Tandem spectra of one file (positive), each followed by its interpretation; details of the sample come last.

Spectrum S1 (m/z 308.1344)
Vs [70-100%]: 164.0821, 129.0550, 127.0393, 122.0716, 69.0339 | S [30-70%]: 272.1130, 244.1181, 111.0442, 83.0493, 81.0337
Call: Ion formula C12H22NO8+; adduct and structure open. Confidence 1.00. Retention 0.4 min.

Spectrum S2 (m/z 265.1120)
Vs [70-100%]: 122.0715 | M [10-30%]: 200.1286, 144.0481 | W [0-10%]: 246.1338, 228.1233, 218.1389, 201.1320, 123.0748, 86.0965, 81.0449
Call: Fragment formulas: 144.0481 C6H10NOS+, 122.0715 C6H8N3+. Ion formula C12H17N4OS+; adduct and structure open. Confidence 1.00. Retention 0.4 min.

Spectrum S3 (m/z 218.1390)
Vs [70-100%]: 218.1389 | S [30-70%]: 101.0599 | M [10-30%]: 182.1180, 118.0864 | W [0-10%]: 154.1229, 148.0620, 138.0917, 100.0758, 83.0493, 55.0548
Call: Fragment formulas: 182.1180 C10H16NO2+, 101.0599 C5H9O2+. Ion formula C10H20NO4+; adduct and structure open. Confidence 1.00. Retention 0.4 min.

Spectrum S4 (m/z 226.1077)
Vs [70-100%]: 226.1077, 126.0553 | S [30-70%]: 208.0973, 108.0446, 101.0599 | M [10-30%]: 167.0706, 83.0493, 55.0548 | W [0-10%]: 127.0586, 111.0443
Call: Ion C11H16NO4+, likely [M+H]+ of C11H15NO4; structure open. Confidence 0.85. Retention 0.4 min.

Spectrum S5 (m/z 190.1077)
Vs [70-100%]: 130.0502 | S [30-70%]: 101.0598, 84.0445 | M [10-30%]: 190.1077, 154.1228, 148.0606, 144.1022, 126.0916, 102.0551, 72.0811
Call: Ion formula C8H16NO4+; adduct and structure open. Likely class: Carboxylic acids and derivatives. Confidence 1.00. Retention 0.3 min.

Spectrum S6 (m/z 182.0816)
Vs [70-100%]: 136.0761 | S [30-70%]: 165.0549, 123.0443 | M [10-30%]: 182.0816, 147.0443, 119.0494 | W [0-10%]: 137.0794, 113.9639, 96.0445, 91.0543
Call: Losses: H3N (ammonia) to 165.0549, CH2O2 (formic acid (or H2O + CO)) to 136.0761. Diagnostic: 136.0761 tyrosine immonium, 91.0543 benzyl/tropylium. C9H11NO3, seen as [M+H]+. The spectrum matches Tyrosine, NC(Cc1ccc(O)cc1)C(=O)O (MSI level 2). Retention 0.4 min.

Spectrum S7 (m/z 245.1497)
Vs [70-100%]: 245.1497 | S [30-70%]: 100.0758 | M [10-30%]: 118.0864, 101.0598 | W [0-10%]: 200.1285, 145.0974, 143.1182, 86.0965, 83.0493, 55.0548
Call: Peaks explained: 118.0864 C5H12NO2+, 101.0598 C5H9O2+, 100.0758 C5H10NO+. Ion formula C11H21N2O4+; adduct and structure open. Confidence 0.98. Retention 0.5 min.

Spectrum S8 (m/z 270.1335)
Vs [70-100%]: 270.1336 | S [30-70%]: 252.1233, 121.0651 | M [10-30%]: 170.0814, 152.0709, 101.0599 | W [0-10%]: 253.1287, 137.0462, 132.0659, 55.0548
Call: Assigned ions: 252.1233 C13H18NO4+, 170.0814 C8H12NO3+, 121.0651 C8H9O+. Ion formula C13H20NO5+; adduct and structure open. Confidence 0.98. Retention 0.4 min.

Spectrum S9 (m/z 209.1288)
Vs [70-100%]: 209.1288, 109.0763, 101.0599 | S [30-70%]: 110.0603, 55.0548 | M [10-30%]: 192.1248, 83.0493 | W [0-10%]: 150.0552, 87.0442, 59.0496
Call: Assigned ions: 110.0603 C6H8NO+, 109.0763 C6H9N2+, 101.0599 C5H9O2+, 55.0548 C4H7+. Tentative composition C11H17N2O2+. Confidence 0.84. Retention 0.3 min.

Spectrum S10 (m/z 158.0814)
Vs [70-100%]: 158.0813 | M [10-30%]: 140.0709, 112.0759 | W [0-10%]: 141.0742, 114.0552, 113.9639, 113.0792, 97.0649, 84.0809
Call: Fragments: 140.0709 C7H10NO2+, 114.0552 C5H8NO2+, 112.0759 C6H10NO+, 84.0809 C5H10N+. Ion C7H12NO3+, likely [M+H]+ of C7H11NO3; structure open. Confidence 0.98. Retention 0.5 min.
Ranked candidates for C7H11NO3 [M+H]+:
- 0.17 N-acetylproline, CC(=O)N1CCCC1C(=O)O
- 0.07 1-(2-oxoethyl)pyrrolidine-2-carboxylic acid, O=CCN1CCCC1C(=O)O
- 0.76 something else

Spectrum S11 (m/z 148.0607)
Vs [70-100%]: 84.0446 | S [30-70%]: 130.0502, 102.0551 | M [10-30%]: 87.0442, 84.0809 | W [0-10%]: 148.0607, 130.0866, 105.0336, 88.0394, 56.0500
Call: glutamic acid, NC(CCC(=O)O)C(=O)O; C5H9NO4, [M+H]+. No standard was run. Confidence 0.90. Retention 0.4 min.
Ranked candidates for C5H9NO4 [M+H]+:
- 0.90 glutamic acid, NC(CCC(=O)O)C(=O)O
- 0.10 something else

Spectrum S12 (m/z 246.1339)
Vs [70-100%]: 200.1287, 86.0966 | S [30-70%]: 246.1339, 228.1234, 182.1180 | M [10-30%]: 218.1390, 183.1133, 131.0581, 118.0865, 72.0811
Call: Ion formula C11H20NO5+; adduct and structure open. Confidence 1.00. Retention 0.4 min.

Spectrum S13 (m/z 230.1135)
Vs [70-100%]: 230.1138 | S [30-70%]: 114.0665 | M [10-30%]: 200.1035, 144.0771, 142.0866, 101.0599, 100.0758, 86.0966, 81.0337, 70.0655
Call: Ion formula C9H16N3O4+; adduct and structure open. Confidence 0.93. Retention 0.4 min.

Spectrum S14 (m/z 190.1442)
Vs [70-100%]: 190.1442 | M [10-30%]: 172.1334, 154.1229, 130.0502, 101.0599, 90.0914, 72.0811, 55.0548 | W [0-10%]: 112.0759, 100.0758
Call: Ion C9H20NO3+, likely [M+H]+ of C9H19NO3; structure open. Confidence 0.99. Retention 0.4 min.
Ranked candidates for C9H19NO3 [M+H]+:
- 0.08 CC(O)C(C)NCCCCC(=O)O (in silico)
- 0.07 5-(4-hydroxybutylamino)pentanoic acid, O=C(O)CCCCNCCCCO
- 0.85 something else

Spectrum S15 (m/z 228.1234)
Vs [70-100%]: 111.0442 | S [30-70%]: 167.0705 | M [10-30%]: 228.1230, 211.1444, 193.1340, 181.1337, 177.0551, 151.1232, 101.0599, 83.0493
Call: Ion C11H18NO4+, likely [M+H]+ of C11H17NO4; structure open. Confidence 0.96. Retention 0.4 min.

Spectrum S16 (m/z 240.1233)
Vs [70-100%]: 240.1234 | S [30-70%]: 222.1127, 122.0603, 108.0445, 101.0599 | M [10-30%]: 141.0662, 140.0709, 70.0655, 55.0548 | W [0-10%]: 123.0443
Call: Ion formula C12H18NO4+; adduct and structure open. Confidence 0.99. Retention 0.5 min.

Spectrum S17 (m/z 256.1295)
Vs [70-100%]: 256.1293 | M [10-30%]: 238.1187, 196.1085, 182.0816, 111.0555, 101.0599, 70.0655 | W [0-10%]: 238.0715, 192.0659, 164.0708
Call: Ion formula C11H18N3O4+; adduct and structure open. Confidence 0.99. Retention 0.4 min.

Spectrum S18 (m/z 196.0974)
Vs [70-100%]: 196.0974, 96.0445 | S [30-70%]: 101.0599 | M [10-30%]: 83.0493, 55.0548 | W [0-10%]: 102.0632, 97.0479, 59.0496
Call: Peaks explained: 101.0599 C5H9O2+, 96.0445 C5H6NO+. Ion formula C10H14NO3+; adduct and structure open. Confidence 0.99. Retention 0.4 min.
Ranked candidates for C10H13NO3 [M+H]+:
- 0.14 5-(4-oxo-1-pyridinyl)pentanoic acid, O=C(O)CCCCn1ccc(=O)cc1
- 0.03 O=C([O-])CCCC[n+]1cccc(O)c1 (in silico)
- 0.83 something else

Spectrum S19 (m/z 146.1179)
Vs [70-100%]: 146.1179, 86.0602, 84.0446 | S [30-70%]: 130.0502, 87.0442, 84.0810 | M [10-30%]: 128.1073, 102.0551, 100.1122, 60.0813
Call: Ion formula C7H16NO2+; adduct and structure open. Confidence 0.99. Retention 0.4 min.

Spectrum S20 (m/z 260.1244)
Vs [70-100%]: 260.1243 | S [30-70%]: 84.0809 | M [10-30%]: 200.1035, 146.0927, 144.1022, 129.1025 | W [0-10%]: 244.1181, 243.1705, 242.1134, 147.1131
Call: Fragments: 200.1035 C8H14N3O3+, 146.0927 C5H12N3O2+, 129.1025 C6H13N2O+, 84.0809 C5H10N+. Ion formula C10H18N3O5+; adduct and structure open. Confidence 0.99. Retention 0.3 min.

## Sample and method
Species: Homo sapiens
Acquired on: Q Exactive
Study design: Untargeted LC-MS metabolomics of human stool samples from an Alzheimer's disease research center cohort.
Run details: material: stool
Title: U19 Stanford ADRC Samples
Repository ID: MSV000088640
